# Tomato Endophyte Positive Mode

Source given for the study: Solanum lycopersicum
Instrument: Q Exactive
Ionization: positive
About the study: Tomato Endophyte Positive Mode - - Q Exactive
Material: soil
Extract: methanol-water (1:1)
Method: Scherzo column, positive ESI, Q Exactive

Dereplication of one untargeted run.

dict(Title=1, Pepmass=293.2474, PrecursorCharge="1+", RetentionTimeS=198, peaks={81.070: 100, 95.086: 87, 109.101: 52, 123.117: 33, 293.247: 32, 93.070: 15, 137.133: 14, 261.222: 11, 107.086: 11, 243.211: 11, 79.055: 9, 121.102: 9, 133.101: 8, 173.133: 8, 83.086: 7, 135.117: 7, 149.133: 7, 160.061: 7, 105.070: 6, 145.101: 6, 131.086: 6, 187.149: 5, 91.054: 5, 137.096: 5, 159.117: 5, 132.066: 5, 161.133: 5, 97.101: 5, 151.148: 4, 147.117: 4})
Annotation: C19H33O2+; most likely C19H32O2 as [M+H]+. No structure assigned. (p = 0.93).
Assigned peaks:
  293.247 = C19H33O2+ precursor
  261.222 = C18H29O+
  243.211 = C18H27+
  161.133 = C12H17+
  159.117 = C12H15+
  151.148 = C11H19+
  149.133 = C11H17+
  147.117 = C11H15+
  145.101 = C11H13+
  137.133 = C10H17+
  137.096 = C9H13O+
  135.117 = C10H15+
  133.101 = C10H13+
  131.086 = C10H11+
  123.117 = C9H15+
  121.102 = C9H13+
  109.101 = C8H13+
  107.086 = C8H11+
  105.070 = C8H9+
  97.101 = C7H13+
  95.086 = C7H11+
  93.070 = C7H9+
  91.054 = C7H7+
  83.086 = C6H11+
  81.070 = C6H9+
  79.055 = C6H7+

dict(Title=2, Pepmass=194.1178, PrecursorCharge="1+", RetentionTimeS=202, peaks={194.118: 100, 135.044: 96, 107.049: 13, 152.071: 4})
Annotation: Ion formula C11H16NO2+; adduct and structure open. (p = 0.99).
Assigned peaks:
  194.118 = C11H16NO2+ precursor
  152.071 = C8H10NO2+
  135.044 = C8H7O2+
  107.049 = C7H7O+

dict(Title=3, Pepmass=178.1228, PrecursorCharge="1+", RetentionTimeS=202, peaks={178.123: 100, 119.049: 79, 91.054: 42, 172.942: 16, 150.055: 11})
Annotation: Ion formula C11H16NO+; adduct and structure open. (p = 1.00).
Assigned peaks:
  178.123 = C11H16NO+ precursor
  119.049 = C8H7O+
  91.054 = C7H7+
Candidates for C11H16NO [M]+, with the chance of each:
  [(E)-2-(4-hydroxyphenyl)ethenyl]-trimethylazanium, C[N+](C)(C)C=Cc1ccc(O)cc1: 0.12
  trimethyl(phenacyl)azanium, C[N+](C)(C)CC(=O)c1ccccc1: 0.10
  trimethyl-(4-methylbenzoyl)azanium, Cc1ccc(C(=O)[N+](C)(C)C)cc1: 0.06
  (2-formylphenyl)methyl-trimethylazanium, C[N+](C)(C)Cc1ccccc1C=O: 0.05
  not listed: 0.67

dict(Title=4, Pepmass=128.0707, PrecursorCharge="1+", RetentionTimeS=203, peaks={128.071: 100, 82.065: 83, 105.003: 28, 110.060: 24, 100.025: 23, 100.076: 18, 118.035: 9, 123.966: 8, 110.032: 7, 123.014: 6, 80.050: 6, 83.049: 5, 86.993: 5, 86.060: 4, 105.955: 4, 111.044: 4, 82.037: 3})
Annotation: Ion formula C6H10NO2+; adduct and structure open. (p = 0.97).
Assigned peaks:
  128.071 = C6H10NO2+ precursor
  111.044 = C6H7O2+
  110.060 = C6H8NO+
  100.076 = C5H10NO+
  86.060 = C4H8NO+
  83.049 = C5H7O+
  82.065 = C5H8N+
  80.050 = C5H6N+

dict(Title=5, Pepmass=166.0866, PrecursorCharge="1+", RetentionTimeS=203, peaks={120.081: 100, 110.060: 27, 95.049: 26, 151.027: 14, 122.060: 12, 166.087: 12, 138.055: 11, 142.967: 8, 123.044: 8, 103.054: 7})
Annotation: Ion formula C9H12NO2+; adduct and structure open. (p = 0.98).
Assigned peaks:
  166.087 = C9H12NO2+ precursor
  138.055 = C7H8NO2+
  123.044 = C7H7O2+
  122.060 = C7H8NO+
  120.081 = C8H10N+
  110.060 = C6H8NO+
  103.054 = C8H7+
  95.049 = C6H7O+

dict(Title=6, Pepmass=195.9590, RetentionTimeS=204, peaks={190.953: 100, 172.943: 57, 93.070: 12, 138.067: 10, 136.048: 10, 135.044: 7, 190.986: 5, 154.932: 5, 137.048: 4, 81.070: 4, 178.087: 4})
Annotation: No annotation.

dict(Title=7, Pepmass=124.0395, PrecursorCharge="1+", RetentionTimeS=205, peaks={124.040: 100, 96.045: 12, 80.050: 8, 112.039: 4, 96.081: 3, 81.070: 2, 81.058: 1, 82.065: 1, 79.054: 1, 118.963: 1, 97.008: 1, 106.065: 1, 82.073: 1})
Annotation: Ion formula C6H6NO2+; adduct and structure open. Possibly formed in the source. (p = 0.92).
Assigned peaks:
  124.040 = C6H6NO2+ precursor
  96.045 = C5H6NO+
  80.050 = C5H6N+

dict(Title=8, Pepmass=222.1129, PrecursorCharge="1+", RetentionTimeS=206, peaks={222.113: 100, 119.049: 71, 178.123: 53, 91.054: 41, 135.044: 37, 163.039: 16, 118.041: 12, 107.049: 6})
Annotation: Ion formula C12H16NO3+; adduct and structure open. (p = 1.00).
Assigned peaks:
  222.113 = C12H16NO3+ precursor
  178.123 = C11H16NO+
  163.039 = C9H7O3+
  135.044 = C8H7O2+
  119.049 = C8H7O+
  118.041 = C8H6O+•
  107.049 = C7H7O+
  91.054 = C7H7+

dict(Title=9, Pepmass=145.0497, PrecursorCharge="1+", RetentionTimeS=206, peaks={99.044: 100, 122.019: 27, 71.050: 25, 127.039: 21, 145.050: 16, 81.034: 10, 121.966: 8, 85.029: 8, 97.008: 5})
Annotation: Ion formula C6H9O4+; adduct and structure open. (p = 1.00).
Assigned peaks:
  145.050 = C6H9O4+ precursor
  127.039 = C6H7O3+
  99.044 = C5H7O2+
  85.029 = C4H5O2+
  81.034 = C5H5O+
  71.050 = C4H7O+

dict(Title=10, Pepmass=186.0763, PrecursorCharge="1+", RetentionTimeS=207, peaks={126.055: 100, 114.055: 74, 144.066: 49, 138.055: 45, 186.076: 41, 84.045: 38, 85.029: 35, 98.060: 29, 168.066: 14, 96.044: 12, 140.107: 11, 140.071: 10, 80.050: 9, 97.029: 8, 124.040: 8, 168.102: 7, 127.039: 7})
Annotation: Ion formula C8H12NO4+; adduct and structure open. (p = 1.00).
Assigned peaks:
  186.076 = C8H12NO4+ precursor
  168.066 = C8H10NO3+
  144.066 = C6H10NO3+
  140.071 = C7H10NO2+
  138.055 = C7H8NO2+
  127.039 = C6H7O3+
  126.055 = C6H8NO2+
  124.040 = C6H6NO2+
  114.055 = C5H8NO2+
  98.060 = C5H8NO+
  97.029 = C5H5O2+
  96.044 = C5H6NO+
  85.029 = C4H5O2+
  84.045 = C4H6NO+
  80.050 = C5H6N+

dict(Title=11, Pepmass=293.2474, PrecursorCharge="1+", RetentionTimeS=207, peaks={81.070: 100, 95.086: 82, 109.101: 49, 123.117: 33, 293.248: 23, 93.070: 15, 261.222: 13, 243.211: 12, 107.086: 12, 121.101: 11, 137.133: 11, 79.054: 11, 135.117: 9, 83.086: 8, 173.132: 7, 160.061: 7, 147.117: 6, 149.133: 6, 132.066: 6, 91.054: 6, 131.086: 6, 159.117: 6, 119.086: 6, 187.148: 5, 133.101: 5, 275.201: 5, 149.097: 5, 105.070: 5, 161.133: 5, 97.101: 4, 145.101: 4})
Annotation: C19H33O2+; most likely C19H32O2 as [M+H]+. No structure assigned. Likely class: Fatty Acyls. (p = 0.93).
Assigned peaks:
  293.248 = C19H33O2+ precursor
  261.222 = C18H29O+
  243.211 = C18H27+
  161.133 = C12H17+
  159.117 = C12H15+
  149.133 = C11H17+
  149.097 = C10H13O+
  147.117 = C11H15+
  145.101 = C11H13+
  137.133 = C10H17+
  135.117 = C10H15+
  133.101 = C10H13+
  131.086 = C10H11+
  123.117 = C9H15+
  121.101 = C9H13+
  119.086 = C9H11+
  109.101 = C8H13+
  107.086 = C8H11+
  105.070 = C8H9+
  97.101 = C7H13+
  95.086 = C7H11+
  93.070 = C7H9+
  91.054 = C7H7+
  83.086 = C6H11+
  81.070 = C6H9+
  79.054 = C6H7+

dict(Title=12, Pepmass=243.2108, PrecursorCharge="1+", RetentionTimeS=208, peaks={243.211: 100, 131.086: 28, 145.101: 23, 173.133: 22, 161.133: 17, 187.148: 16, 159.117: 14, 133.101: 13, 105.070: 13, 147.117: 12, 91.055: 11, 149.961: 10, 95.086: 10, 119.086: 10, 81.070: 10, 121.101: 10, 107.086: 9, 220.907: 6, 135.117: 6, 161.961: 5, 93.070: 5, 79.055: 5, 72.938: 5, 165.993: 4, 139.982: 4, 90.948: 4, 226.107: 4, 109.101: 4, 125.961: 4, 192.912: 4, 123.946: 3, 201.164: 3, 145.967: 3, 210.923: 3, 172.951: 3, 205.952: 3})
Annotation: Ion formula C18H27+; adduct and structure open. (p = 1.00).
Assigned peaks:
  243.211 = C18H27+ precursor
  201.164 = C15H21+
  187.148 = C14H19+
  173.133 = C13H17+
  161.133 = C12H17+
  159.117 = C12H15+
  147.117 = C11H15+
  145.101 = C11H13+
  135.117 = C10H15+
  133.101 = C10H13+
  131.086 = C10H11+
  121.101 = C9H13+
  119.086 = C9H11+
  109.101 = C8H13+
  107.086 = C8H11+
  105.070 = C8H9+
  95.086 = C7H11+
  93.070 = C7H9+
  91.055 = C7H7+
  81.070 = C6H9+
  79.055 = C6H7+
Candidates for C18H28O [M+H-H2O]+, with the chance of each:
  CCC=CCC=CCC=CC=CC(O)CC=CCC (in silico): 0.04
  CCC=CCC=CC=CC(O)CC=CCC=CCC (in silico): 0.03
  CCC=CCC=CCC=CCC=CC=CC(O)CC (in silico): 0.03
  not listed: 0.90

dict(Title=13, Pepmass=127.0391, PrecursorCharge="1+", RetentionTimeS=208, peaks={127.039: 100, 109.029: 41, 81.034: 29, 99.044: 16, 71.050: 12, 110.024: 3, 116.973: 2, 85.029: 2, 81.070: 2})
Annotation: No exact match. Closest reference: patulin, O=C1C=C2C(=CCOC2O)O1 ([M+H]+ 155.0339), shifted by -27.9949 (-CO). Likely C6H6O3, observed as [M+H]+. The link is tentative. May be an in-source fragment of 9.
Assigned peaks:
  127.039 = C6H7O3+ precursor
  109.029 = C6H5O2+
  99.044 = C5H7O2+
  85.029 = C4H5O2+
  81.034 = C5H5O+
  71.050 = C4H7O+

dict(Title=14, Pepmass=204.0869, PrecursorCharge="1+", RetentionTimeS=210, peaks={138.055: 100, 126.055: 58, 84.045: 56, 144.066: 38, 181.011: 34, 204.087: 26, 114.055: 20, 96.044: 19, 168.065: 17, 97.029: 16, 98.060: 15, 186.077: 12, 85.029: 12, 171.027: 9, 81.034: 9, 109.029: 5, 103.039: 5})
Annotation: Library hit: N-acetylglucosamine; C8H15NO6; [M+H-H2O]+; CC(=O)NC1C(O)OC(CO)C(O)C1O. Ambiguous: N-Acetyl-D-Mannosamine (CC(O)=NC(C=O)C(O)C(O)C(O)CO) fits too.
Assigned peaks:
  204.087 = C8H14NO5+ precursor
  186.077 = C8H12NO4+
  168.065 = C8H10NO3+
  144.066 = C6H10NO3+
  138.055 = C7H8NO2+
  126.055 = C6H8NO2+
  114.055 = C5H8NO2+
  109.029 = C6H5O2+
  103.039 = C4H7O3+
  98.060 = C5H8NO+
  97.029 = C5H5O2+
  96.044 = C5H6NO+
  85.029 = C4H5O2+
  84.045 = C4H6NO+
  81.034 = C5H5O+

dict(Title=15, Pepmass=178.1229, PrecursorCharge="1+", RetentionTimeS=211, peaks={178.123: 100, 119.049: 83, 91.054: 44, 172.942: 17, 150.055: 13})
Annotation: Ion formula C11H16NO+; adduct and structure open. (p = 1.00).
Assigned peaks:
  178.123 = C11H16NO+ precursor
  119.049 = C8H7O+
  91.054 = C7H7+
Candidates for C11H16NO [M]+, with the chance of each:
  [(E)-2-(4-hydroxyphenyl)ethenyl]-trimethylazanium, C[N+](C)(C)C=Cc1ccc(O)cc1: 0.12
  trimethyl(phenacyl)azanium, C[N+](C)(C)CC(=O)c1ccccc1: 0.10
  trimethyl-(4-methylbenzoyl)azanium, Cc1ccc(C(=O)[N+](C)(C)C)cc1: 0.06
  (2-formylphenyl)methyl-trimethylazanium, C[N+](C)(C)Cc1ccccc1C=O: 0.05
  not listed: 0.67

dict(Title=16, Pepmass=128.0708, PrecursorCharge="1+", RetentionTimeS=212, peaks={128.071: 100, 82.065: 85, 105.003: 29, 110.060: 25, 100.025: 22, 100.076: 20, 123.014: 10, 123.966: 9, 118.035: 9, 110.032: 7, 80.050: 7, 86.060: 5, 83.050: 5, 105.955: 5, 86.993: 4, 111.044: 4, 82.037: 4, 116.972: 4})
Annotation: Ion formula C6H10NO2+; adduct and structure open. (p = 0.97).
Assigned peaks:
  128.071 = C6H10NO2+ precursor
  111.044 = C6H7O2+
  110.060 = C6H8NO+
  100.076 = C5H10NO+
  86.060 = C4H8NO+
  83.050 = C5H7O+
  82.065 = C5H8N+
  80.050 = C5H6N+

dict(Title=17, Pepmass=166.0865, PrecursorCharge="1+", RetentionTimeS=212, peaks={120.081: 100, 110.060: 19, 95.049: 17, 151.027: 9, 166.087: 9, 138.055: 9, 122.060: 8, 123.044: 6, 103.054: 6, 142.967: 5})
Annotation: Ion formula C9H12NO2+; adduct and structure open. (p = 1.00).
Assigned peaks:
  166.087 = C9H12NO2+ precursor
  138.055 = C7H8NO2+
  123.044 = C7H7O2+
  122.060 = C7H8NO+
  120.081 = C8H10N+
  110.060 = C6H8NO+
  103.054 = C8H7+
  95.049 = C6H7O+

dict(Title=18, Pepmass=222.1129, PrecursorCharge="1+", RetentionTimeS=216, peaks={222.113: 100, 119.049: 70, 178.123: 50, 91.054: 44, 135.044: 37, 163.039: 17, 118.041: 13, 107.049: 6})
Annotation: Ion formula C12H16NO3+; adduct and structure open. (p = 1.00).
Assigned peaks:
  222.113 = C12H16NO3+ precursor
  178.123 = C11H16NO+
  163.039 = C9H7O3+
  135.044 = C8H7O2+
  119.049 = C8H7O+
  118.041 = C8H6O+•
  107.049 = C7H7O+
  91.054 = C7H7+
